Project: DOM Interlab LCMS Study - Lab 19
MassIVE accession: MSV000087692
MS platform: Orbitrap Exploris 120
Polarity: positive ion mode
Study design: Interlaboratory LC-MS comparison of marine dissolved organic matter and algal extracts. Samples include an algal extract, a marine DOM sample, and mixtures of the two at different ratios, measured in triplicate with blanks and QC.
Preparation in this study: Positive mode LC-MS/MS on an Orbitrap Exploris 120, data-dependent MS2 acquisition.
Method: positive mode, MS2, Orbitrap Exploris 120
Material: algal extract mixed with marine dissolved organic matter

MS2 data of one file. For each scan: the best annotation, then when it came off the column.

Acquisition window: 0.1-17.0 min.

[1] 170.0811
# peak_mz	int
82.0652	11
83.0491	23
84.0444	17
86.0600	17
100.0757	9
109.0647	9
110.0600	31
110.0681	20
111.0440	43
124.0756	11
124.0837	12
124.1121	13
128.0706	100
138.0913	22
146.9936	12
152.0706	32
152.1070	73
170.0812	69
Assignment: Ion formula C8H12NO3+; adduct and structure open. RT = 74 s.
Annotated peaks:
170.0812: C8H12NO3+ precursor
152.0706: C8H10NO2+
128.0706: C6H10NO2+
124.0756: C7H10NO+
111.0440: C6H7O2+
110.0600: C6H8NO+
109.0647: C7H9O+
100.0757: C5H10NO+
86.0600: C4H8NO+
84.0444: C4H6NO+
83.0491: C5H7O+
82.0652: C5H8N+

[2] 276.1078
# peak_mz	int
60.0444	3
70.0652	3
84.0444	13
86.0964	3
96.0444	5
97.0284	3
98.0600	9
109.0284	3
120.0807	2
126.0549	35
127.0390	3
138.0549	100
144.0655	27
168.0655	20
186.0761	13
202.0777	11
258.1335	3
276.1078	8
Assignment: Ion formula C11H18NO7+; adduct and structure open. Likely class: Organooxygen compounds. RT = 68 s.
Annotated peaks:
276.1078: C11H18NO7+ precursor
186.0761: C8H12NO4+
168.0655: C8H10NO3+
144.0655: C6H10NO3+
138.0549: C7H8NO2+
126.0549: C6H8NO2+
98.0600: C5H8NO+
96.0444: C5H6NO+
84.0444: C4H6NO+

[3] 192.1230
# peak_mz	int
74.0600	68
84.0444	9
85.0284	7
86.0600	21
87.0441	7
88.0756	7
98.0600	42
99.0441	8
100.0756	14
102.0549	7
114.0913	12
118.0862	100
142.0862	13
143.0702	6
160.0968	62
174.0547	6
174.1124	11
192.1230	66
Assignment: Ion formula C8H18NO4+; adduct and structure open. RT = 64 s.
Annotated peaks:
192.1230: C8H18NO4+ precursor
174.1124: C8H16NO3+
160.0968: C7H14NO3+
143.0702: C7H11O3+
142.0862: C7H12NO2+
118.0862: C5H12NO2+
114.0913: C6H12NO+
102.0549: C4H8NO2+
100.0756: C5H10NO+
99.0441: C5H7O2+
98.0600: C5H8NO+
88.0756: C4H10NO+
87.0441: C4H7O2+
86.0600: C4H8NO+
85.0284: C4H5O2+
84.0444: C4H6NO+
74.0600: C3H8NO+

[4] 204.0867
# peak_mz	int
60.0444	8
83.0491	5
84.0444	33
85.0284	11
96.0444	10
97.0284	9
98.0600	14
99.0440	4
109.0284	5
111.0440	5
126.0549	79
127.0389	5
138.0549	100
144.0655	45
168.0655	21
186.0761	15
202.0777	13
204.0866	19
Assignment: C8H15NO6, seen as [M+H-H2O]+. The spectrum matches N-acetylglucosamine, CC(O)=NC1C(O)OC(CO)C(O)C1O (MSI level 2). Ambiguous: N-Acetyl-D-Mannosamine (CC(=O)NC(C=O)C(O)C(O)C(O)CO) fits too. Class: Organooxygen compounds. RT = 50 s.
Annotated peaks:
204.0866: C8H14NO5+ precursor
186.0761: C8H12NO4+
168.0655: C8H10NO3+
144.0655: C6H10NO3+
138.0549: C7H8NO2+
127.0389: C6H7O3+
126.0549: C6H8NO2+
109.0284: C6H5O2+
99.0440: C5H7O2+
98.0600: C5H8NO+
97.0284: C5H5O2+
96.0444: C5H6NO+
84.0444: C4H6NO+
60.0444: C2H6NO+

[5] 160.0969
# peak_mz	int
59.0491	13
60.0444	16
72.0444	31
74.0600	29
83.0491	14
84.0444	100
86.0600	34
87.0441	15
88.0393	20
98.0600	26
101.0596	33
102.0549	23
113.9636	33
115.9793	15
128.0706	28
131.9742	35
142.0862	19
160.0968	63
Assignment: Ion formula C7H14NO3+; adduct and structure open. Possibly formed in the source. RT = 68 s.
Annotated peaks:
160.0968: C7H14NO3+ precursor
142.0862: C7H12NO2+
128.0706: C6H10NO2+
102.0549: C4H8NO2+
101.0596: C5H9O2+
98.0600: C5H8NO+
88.0393: C3H6NO2+
87.0441: C4H7O2+
86.0600: C4H8NO+
84.0444: C4H6NO+
83.0491: C5H7O+
74.0600: C3H8NO+
72.0444: C3H6NO+
60.0444: C2H6NO+
59.0491: C3H7O+

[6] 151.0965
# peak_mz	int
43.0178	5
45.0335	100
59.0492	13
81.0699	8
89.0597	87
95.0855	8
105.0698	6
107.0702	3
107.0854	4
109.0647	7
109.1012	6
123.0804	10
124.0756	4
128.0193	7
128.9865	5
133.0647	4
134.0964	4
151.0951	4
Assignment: Ion C6H15O4+, likely [M+H]+ of C6H14O4; structure open. RT = 78 s.
Annotated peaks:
151.0951: C6H15O4+ precursor
89.0597: C4H9O2+
59.0492: C3H7O+
45.0335: C2H5O+
43.0178: C2H3O+
Candidates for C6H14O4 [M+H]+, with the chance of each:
0.29 Triethylene glycol, OCCOCCOCCO
0.71 other

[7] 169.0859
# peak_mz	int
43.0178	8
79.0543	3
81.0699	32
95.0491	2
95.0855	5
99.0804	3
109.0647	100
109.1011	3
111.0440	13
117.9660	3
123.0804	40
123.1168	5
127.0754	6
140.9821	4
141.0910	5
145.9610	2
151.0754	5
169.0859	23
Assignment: Ion C9H13O3+, likely [M+H]+ of C9H12O3; structure open. RT = 27 s.
Annotated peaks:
169.0859: C9H13O3+ precursor
151.0754: C9H11O2+
141.0910: C8H13O2+
127.0754: C7H11O2+
111.0440: C6H7O2+
109.0647: C7H9O+
95.0855: C7H11+
81.0699: C6H9+
43.0178: C2H3O+
Candidates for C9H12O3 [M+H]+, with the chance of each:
0.27 3-methyl-2-(3-oxobutyl)-2H-furan-5-one, CC(=O)CCC1OC(=O)C=C1C
0.14 3,5-dimethyl-5-(2-oxopropyl)furan-2-one, CC(=O)CC1(C)C=C(C)C(=O)O1
0.05 CC(=O)CCC1=C(C)COC1=O (in silico)
0.54 other

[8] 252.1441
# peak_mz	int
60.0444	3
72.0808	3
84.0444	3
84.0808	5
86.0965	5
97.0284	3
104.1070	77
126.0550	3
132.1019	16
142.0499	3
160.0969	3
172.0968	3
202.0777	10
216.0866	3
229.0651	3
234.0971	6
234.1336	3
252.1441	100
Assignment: Tentative composition C10H22NO6+. RT = 47 s.
Annotated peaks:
252.1441: C10H22NO6+ precursor
172.0968: C8H14NO3+
160.0969: C7H14NO3+
132.1019: C6H14NO2+
104.1070: C5H14NO+
97.0284: C5H5O2+
86.0965: C5H12N+
84.0808: C5H10N+
72.0808: C4H10N+

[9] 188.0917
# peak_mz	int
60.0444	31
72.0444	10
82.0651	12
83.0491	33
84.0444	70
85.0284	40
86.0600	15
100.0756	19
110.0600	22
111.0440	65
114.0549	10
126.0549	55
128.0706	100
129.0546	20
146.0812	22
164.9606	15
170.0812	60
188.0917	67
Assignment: Ion formula C8H14NO4+; adduct and structure open. Likely class: Organooxygen compounds. RT = 52 s.
Annotated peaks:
188.0917: C8H14NO4+ precursor
170.0812: C8H12NO3+
146.0812: C6H12NO3+
129.0546: C6H9O3+
128.0706: C6H10NO2+
126.0549: C6H8NO2+
114.0549: C5H8NO2+
111.0440: C6H7O2+
110.0600: C6H8NO+
100.0756: C5H10NO+
86.0600: C4H8NO+
85.0284: C4H5O2+
84.0444: C4H6NO+
83.0491: C5H7O+
82.0651: C5H8N+
72.0444: C3H6NO+
60.0444: C2H6NO+

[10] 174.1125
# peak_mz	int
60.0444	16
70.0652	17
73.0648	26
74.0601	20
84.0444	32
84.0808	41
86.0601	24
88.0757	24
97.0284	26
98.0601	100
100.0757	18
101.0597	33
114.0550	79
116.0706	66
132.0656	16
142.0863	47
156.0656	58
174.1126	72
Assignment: Ion formula C8H16NO3+; adduct and structure open. Possibly formed in the source. RT = 71 s.
Annotated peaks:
174.1126: C8H16NO3+ precursor
142.0863: C7H12NO2+
132.0656: C5H10NO3+
116.0706: C5H10NO2+
114.0550: C5H8NO2+
101.0597: C5H9O2+
100.0757: C5H10NO+
98.0601: C5H8NO+
97.0284: C5H5O2+
88.0757: C4H10NO+
86.0601: C4H8NO+
84.0808: C5H10N+
84.0444: C4H6NO+
74.0601: C3H8NO+
73.0648: C4H9O+
70.0652: C4H8N+
60.0444: C2H6NO+

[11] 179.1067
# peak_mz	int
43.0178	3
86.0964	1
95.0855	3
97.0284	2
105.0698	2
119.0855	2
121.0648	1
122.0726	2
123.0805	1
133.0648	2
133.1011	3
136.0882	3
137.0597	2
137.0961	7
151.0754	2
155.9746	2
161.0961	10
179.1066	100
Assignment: The ion is best explained as C11H15O2+. RT = 69 s.
Annotated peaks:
179.1066: C11H15O2+ precursor
161.0961: C11H13O+
151.0754: C9H11O2+
137.0597: C8H9O2+
136.0882: C9H12O+•
133.1011: C10H13+
133.0648: C9H9O+
122.0726: C8H10O+•
121.0648: C8H9O+
119.0855: C9H11+
105.0698: C8H9+
97.0284: C5H5O2+
95.0855: C7H11+
43.0178: C2H3O+

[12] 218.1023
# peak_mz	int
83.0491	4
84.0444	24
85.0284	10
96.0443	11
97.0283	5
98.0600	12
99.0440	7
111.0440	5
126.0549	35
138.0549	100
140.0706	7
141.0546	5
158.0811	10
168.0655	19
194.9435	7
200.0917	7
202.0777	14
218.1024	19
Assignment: Ion formula C9H16NO5+; adduct and structure open. RT = 67 s.
Annotated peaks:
218.1024: C9H16NO5+ precursor
200.0917: C9H14NO4+
168.0655: C8H10NO3+
158.0811: C7H12NO3+
141.0546: C7H9O3+
140.0706: C7H10NO2+
138.0549: C7H8NO2+
126.0549: C6H8NO2+
111.0440: C6H7O2+
99.0440: C5H7O2+
98.0600: C5H8NO+
97.0283: C5H5O2+
96.0443: C5H6NO+
85.0284: C4H5O2+
84.0444: C4H6NO+
83.0491: C5H7O+

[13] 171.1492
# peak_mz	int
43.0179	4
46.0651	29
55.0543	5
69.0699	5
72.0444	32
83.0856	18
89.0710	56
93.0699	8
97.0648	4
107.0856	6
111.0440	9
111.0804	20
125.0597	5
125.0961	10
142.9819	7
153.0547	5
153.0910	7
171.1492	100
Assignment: Ion C9H19N2O+, likely [M+H]+ of C9H18N2O; structure open. RT = 33 s.
Annotated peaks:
171.1492: C9H19N2O+ precursor
125.0961: C8H13O+
111.0804: C7H11O+
107.0856: C8H11+
97.0648: C6H9O+
93.0699: C7H9+
89.0710: C3H9N2O+
83.0856: C6H11+
72.0444: C3H6NO+
69.0699: C5H9+
55.0543: C4H7+
46.0651: C2H8N+
43.0179: C2H3O+
Candidates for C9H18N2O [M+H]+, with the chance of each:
0.36 3-Cyclohexyl-1,1-dimethylurea, CN(C)C(=O)NC1CCCCC1
0.64 other

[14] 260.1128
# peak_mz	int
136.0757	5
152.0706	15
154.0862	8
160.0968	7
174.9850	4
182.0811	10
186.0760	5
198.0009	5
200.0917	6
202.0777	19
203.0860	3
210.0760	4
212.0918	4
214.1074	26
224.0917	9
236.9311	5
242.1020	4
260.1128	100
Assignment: Ion C11H18NO6+, likely [M+H]+ of C11H17NO6; structure open. Likely class: Carboxylic acids and derivatives. RT = 54 s.
Annotated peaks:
260.1128: C11H18NO6+ precursor
242.1020: C11H16NO5+
224.0917: C11H14NO4+
214.1074: C10H16NO4+
212.0918: C10H14NO4+
210.0760: C10H12NO4+
200.0917: C9H14NO4+
186.0760: C8H12NO4+
182.0811: C9H12NO3+
160.0968: C7H14NO3+
154.0862: C8H12NO2+
152.0706: C8H10NO2+
136.0757: C8H10NO+

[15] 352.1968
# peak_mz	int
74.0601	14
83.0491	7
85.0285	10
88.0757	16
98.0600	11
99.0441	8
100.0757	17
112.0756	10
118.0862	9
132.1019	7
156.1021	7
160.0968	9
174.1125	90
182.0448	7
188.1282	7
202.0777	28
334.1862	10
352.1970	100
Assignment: Ion C15H30NO8+, likely [M+H]+ of C15H29NO8; structure open. Likely class: Organooxygen compounds. RT = 69 s.
Annotated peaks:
352.1970: C15H30NO8+ precursor
334.1862: C15H28NO7+
188.1282: C9H18NO3+
182.0448: C8H8NO4+
174.1125: C8H16NO3+
160.0968: C7H14NO3+
156.1021: C8H14NO2+
132.1019: C6H14NO2+
118.0862: C5H12NO2+
112.0756: C6H10NO+
100.0757: C5H10NO+
99.0441: C5H7O2+
98.0600: C5H8NO+
88.0757: C4H10NO+
85.0285: C4H5O2+
83.0491: C5H7O+
74.0601: C3H8NO+

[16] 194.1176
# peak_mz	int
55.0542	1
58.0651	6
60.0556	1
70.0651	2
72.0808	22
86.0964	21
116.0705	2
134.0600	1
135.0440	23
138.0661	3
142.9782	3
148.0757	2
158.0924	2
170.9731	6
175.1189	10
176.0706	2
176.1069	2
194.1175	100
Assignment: Ion formula C11H16NO2+; adduct and structure open. RT = 70 s.
Annotated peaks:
194.1175: C11H16NO2+ precursor
176.1069: C11H14NO+
148.0757: C9H10NO+
135.0440: C8H7O2+
134.0600: C8H8NO+
116.0705: C5H10NO2+
86.0964: C5H12N+
72.0808: C4H10N+
70.0651: C4H8N+
58.0651: C3H8N+
55.0542: C4H7+
